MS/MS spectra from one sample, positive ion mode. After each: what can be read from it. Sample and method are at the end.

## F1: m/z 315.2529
304.1743, 458
301.2373, 142 C17H33O4+ loss of CH2
265.2164, 567 C17H29O2+ loss of CH6O2
255.2318, 761 C16H31O2+ loss of C2H4O2
251.2011, 165 C16H27O2+ loss of C2H8O2
251.0423, 124
233.1903, 208 C16H25O+ loss of C2H10O3
223.2060, 611 C15H27O+ loss of C3H8O3
215.1800, 177 C16H23+
205.1952, 743 C15H25+
176.8937, 119
169.1227, 271 C10H17O2+
149.1329, 233 C11H17+
147.1167, 128 C11H15+
139.1121, 225 C9H15O+
135.1169, 203 C10H15+
134.0657, 133
125.0962, 224 C8H13O+
123.1169, 999 C9H15+
121.1014, 313 C9H13+
111.1168, 230 C8H15+
111.0808, 147 C7H11O+
109.1013, 395 C8H13+
107.0859, 126 C8H11+
97.1014, 154 C7H13+
95.0856, 317 C7H11+
83.0854, 146 C6H11+
81.0700, 170 C6H9+
80.8779, 137
69.0700, 205 C5H9+
Likely formula C18H34O4 ([M+H]+, ion C18H35O4+). It comes off at 1451 s.

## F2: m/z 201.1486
201.1478, 106 C11H21O3+ precursor
169.1226, 109 C10H17O2+ loss of CH4O
145.1016, 48
137.0963, 999 C9H13O+ loss of C2H8O2
123.1170, 138 C9H15+ loss of C2H6O3
119.0856, 592 C9H11+ loss of C2H10O3
109.1012, 585 C8H13+ loss of C3H8O3
95.0856, 623 C7H11+
93.0700, 212 C7H9+
91.0543, 194 C7H7+
81.0699, 132 C6H9+
71.0493, 251 C4H7O+
69.0336, 88 C4H5O+
67.0544, 216 C5H7+
The ion is C11H21O3+. It comes off at 1458 s.

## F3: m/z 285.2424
285.2422, 119 C17H33O3+ precursor
271.2265, 211 C16H31O3+ loss of CH2
267.2313, 137 C17H31O2+ loss of H2O
253.2160, 132 C16H29O2+ loss of CH4O
235.2057, 797 C16H27O+ loss of CH6O2
217.1950, 999 C16H25+ loss of CH8O3
207.2110, 119 C15H27+ loss of C2H6O3
193.1952, 125 C14H25+ loss of C3H8O3
189.1634, 89 C14H21+ loss of C3H12O3
175.1484, 126
169.8819, 66
165.1273, 80
161.1325, 258
153.1275, 120 C10H17O+
151.1480, 198 C11H19+
149.1328, 125 C11H17+
147.1167, 179 C11H15+
137.1326, 124 C10H17+
137.0961, 86 C9H13O+
135.1168, 246 C10H15+
133.1012, 203 C10H13+
123.1169, 126 C9H15+
121.1012, 146 C9H13+
119.0857, 100 C9H11+
111.1171, 129 C8H15+
109.1010, 304 C8H13+
99.0804, 93 C6H11O+
97.1012, 232 C7H13+
95.0855, 534 C7H11+
93.0699, 67 C7H9+
85.1012, 87 C6H13+
85.0648, 78 C5H9O+
83.0855, 275 C6H11+
81.0699, 270 C6H9+
69.0700, 200 C5H9+
57.0702, 110 C4H9+
The ion is C17H33O3+. It comes off at 1472 s.

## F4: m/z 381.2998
381.3002, 999 C23H41O4+ precursor
367.1817, 10
304.1695, 22
265.2529, 174 C18H33O+
247.2423, 62 C18H31+
216.1815, 36
177.1638, 18 C13H21+
165.1639, 25 C12H21+
163.1484, 24 C12H19+
151.1481, 20 C11H19+
149.1326, 62 C11H17+
139.1117, 10 C9H15O+
137.1326, 18 C10H17+
135.1170, 112 C10H15+
123.1170, 65 C9H15+
121.1013, 103 C9H13+
117.0547, 21 C5H9O3+
113.0962, 12 C7H13O+
111.1171, 52 C8H15+
111.0803, 13 C7H11O+
109.1013, 133 C8H13+
107.0856, 41 C8H11+
97.1013, 162 C7H13+
97.0647, 12 C6H9O+
95.0856, 247 C7H11+
93.0701, 26 C7H9+
85.1011, 19 C6H13+
83.0856, 171 C6H11+
81.0700, 162 C6H9+
79.0543, 30 C6H7+
71.0856, 35 C5H11+
69.0700, 175 C5H9+
67.0544, 87 C5H7+
57.0701, 27 C4H9+
57.0337, 23 C3H5O+
55.0546, 72 C4H7+
The ion is C23H41O4+. It comes off at 1488 s.

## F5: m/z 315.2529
304.1641, 310
287.2824, 178
255.2321, 999 C16H31O2+ loss of C2H4O2
223.2060, 656 C15H27O+ loss of C3H8O3
215.9575, 759
215.9447, 398
205.1954, 587 C15H25+
149.1327, 194 C11H17+
121.1011, 214 C9H13+
109.1014, 309 C8H13+
95.0858, 381 C7H11+
83.0855, 263 C6H11+
Likely formula C18H34O4 ([M+H]+, ion C18H35O4+). It comes off at 1492 s.

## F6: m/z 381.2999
381.3001, 999 C23H41O4+ precursor
321.0761, 21
308.1624, 20
304.1692, 31
265.2525, 176 C18H33O+
247.2426, 26 C18H31+
193.2052, 29
177.1633, 24 C13H21+
167.9633, 21
166.8634, 22
165.1637, 36 C12H21+
163.1482, 31 C12H19+
151.1483, 25 C11H19+
149.1325, 53 C11H17+
137.1326, 33 C10H17+
135.1170, 65 C10H15+
129.9335, 24
123.1169, 50 C9H15+
121.1014, 93 C9H13+
111.1169, 42 C8H15+
109.1012, 127 C8H13+
107.0854, 31 C8H11+
97.1013, 138 C7H13+
95.0856, 233 C7H11+
93.0699, 53 C7H9+
92.0498, 19
90.8811, 20
88.8684, 18
83.0856, 145 C6H11+
81.0699, 110 C6H9+
79.0544, 19 C6H7+
71.0857, 20 C5H11+
69.0700, 139 C5H9+
67.0544, 69 C5H7+
55.0545, 61 C4H7+
The ion is C23H41O4+. It comes off at 1509 s.

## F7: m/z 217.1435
217.1435, 149 C11H21O4+ precursor
203.1281, 821 C10H19O4+ loss of CH2
189.1638, 91
189.1274, 71
175.1489, 114
173.0808, 212 C8H13O4+ loss of C3H8
161.1324, 293
157.1221, 79 C9H17O2+ loss of C2H4O2
155.0704, 67 C8H11O3+ loss of C3H10O
153.0911, 239 C9H13O2+ loss of C2H8O2
147.1168, 359
139.1120, 152 C9H15O+ loss of C2H6O3
135.1168, 215 C10H15+ loss of CH6O4
135.0804, 173 C9H11O+ loss of C2H10O3
133.1016, 275 C10H13+ loss of CH8O4
125.0962, 999 C8H13O+ loss of C3H8O3
123.1172, 100 C9H15+ loss of C2H6O4
123.1075, 66
121.1011, 272 C9H13+ loss of C2H8O4
119.0856, 267 C9H11+ loss of C2H10O4
111.1169, 93 C8H15+
111.0441, 84 C6H7O2+
109.1014, 82 C8H13+
107.0856, 252 C8H11+
105.0700, 92 C8H9+
97.1012, 430 C7H13+
97.0229, 63
95.0858, 118 C7H11+
93.0700, 77 C7H9+
91.0542, 68 C7H7+
89.0599, 71 C4H9O2+
83.0856, 122 C6H11+
81.0699, 159 C6H9+
79.0542, 82 C6H7+
69.0700, 99 C5H9+
55.0545, 97 C4H7+
Likely formula C11H20O4 ([M+H]+, ion C11H21O4+). It comes off at 1534 s.

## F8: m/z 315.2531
315.2531, 999 C18H35O4+ precursor
304.1745, 81
301.2367, 131 C17H33O4+ loss of CH2
269.2476, 161 C17H33O2+ loss of CH2O2
265.2157, 220 C17H29O2+ loss of CH6O2
251.2006, 86 C16H27O2+ loss of C2H8O2
247.2049, 96 C17H27O+ loss of CH8O3
237.2210, 342 C16H29O+ loss of C2H6O3
219.7622, 123
219.2112, 454 C16H27+ loss of C2H8O4
190.0823, 103
163.1482, 132 C12H19+
149.1326, 292 C11H17+
147.1170, 135 C11H15+
139.1120, 126 C9H15O+
138.9365, 73
137.1328, 107 C10H17+
135.1168, 313 C10H15+
123.1169, 108 C9H15+
121.1012, 255 C9H13+
109.1011, 245 C8H13+
107.0857, 134 C8H11+
106.0463, 74
97.1013, 118 C7H13+
97.0649, 99 C6H9O+
95.0855, 326 C7H11+
93.0699, 75 C7H9+
83.0855, 245 C6H11+
81.0698, 185 C6H9+
69.0700, 92 C5H9+
67.0544, 125 C5H7+
62.0278, 76
Likely formula C18H34O4 ([M+H]+, ion C18H35O4+). It comes off at 1546 s.

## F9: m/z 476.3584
381.3000, 999 C23H41O4+ loss of C2H9NO3
339.2899, 187 C21H39O3+
304.1791, 83
304.1631, 99
286.3566, 66
265.2531, 94 C18H33O+
159.0652, 123 C7H11O4+
133.0860, 71
117.0546, 311 C5H9O3+
109.0086, 58
82.9292, 68
Likely formula C25H46O7 ([M+NH4]+, ion C25H50NO7+). It comes off at 1546 s.

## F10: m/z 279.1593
279.1570, 215 C16H23O4+ precursor
257.2092, 51
252.0661, 50
240.0503, 57
216.8235, 193
201.8346, 50
190.1383, 49
149.0235, 999 C8H5O3+
109.0841, 57
57.0702, 98 C4H9+
Likely formula C16H22O4 ([M+H]+, ion C16H23O4+). It comes off at 1556 s.
Candidates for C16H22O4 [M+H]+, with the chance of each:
- Dibutyl phthalate, CCCCOC(=O)c1ccccc1C(=O)OCCCC (0.30)
- Diisobutyl phthalate, CC(C)COC(=O)c1ccccc1C(=O)OCC(C)C (0.13)
- Octyl hydrogen phthalate, CCCCCCCCOC(=O)c1ccccc1C(=O)O (0.04)
- other (0.53)

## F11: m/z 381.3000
381.3002, 999 C23H41O4+ precursor
343.1495, 20
304.1717, 38
265.2529, 129 C18H33O+
262.2285, 23 C18H30O+•
247.2426, 35 C18H31+
211.8755, 20
165.1643, 44 C12H21+
163.1478, 20 C12H19+
152.1290, 21
149.1329, 52 C11H17+
135.1172, 99 C10H15+
133.8857, 20
123.1171, 46 C9H15+
121.1012, 93 C9H13+
111.1169, 76 C8H15+
109.1013, 125 C8H13+
107.0856, 47 C8H11+
97.1013, 160 C7H13+
95.0856, 187 C7H11+
93.0700, 30 C7H9+
83.0856, 149 C6H11+
82.8860, 17
81.0701, 143 C6H9+
80.0584, 19
71.0855, 23 C5H11+
69.0700, 108 C5H9+
67.0545, 67 C5H7+
57.0702, 39 C4H9+
56.9407, 17
55.0546, 55 C4H7+
The ion is C23H41O4+. It comes off at 1573 s.

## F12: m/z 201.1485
201.1470, 487 C11H21O3+ precursor
187.1329, 468 C10H19O3+ loss of CH2
151.0754, 350
137.1328, 219 C10H17+ loss of CH2O2 + H2O
133.1013, 244 C10H13+ loss of CH8O3
123.1169, 999 C9H15+ loss of C2H6O3
123.0807, 284 C8H11O+ loss of C3H10O2
101.1067, 211
81.0700, 441 C6H9+
68.0919, 204
67.0544, 230 C5H7+
Likely formula C11H20O3 ([M+H]+, ion C11H21O3+). It comes off at 1577 s.

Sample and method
Listed for the study as a whole: Synechococcus, environmental samples
MS platform: Q Exactive HF
Preparation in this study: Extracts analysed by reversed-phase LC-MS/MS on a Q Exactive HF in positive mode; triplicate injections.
Method: positive mode LC-MS/MS, Q Exactive HF
Study: DOM Interlab-LCMS 2021 - Lab24
MassIVE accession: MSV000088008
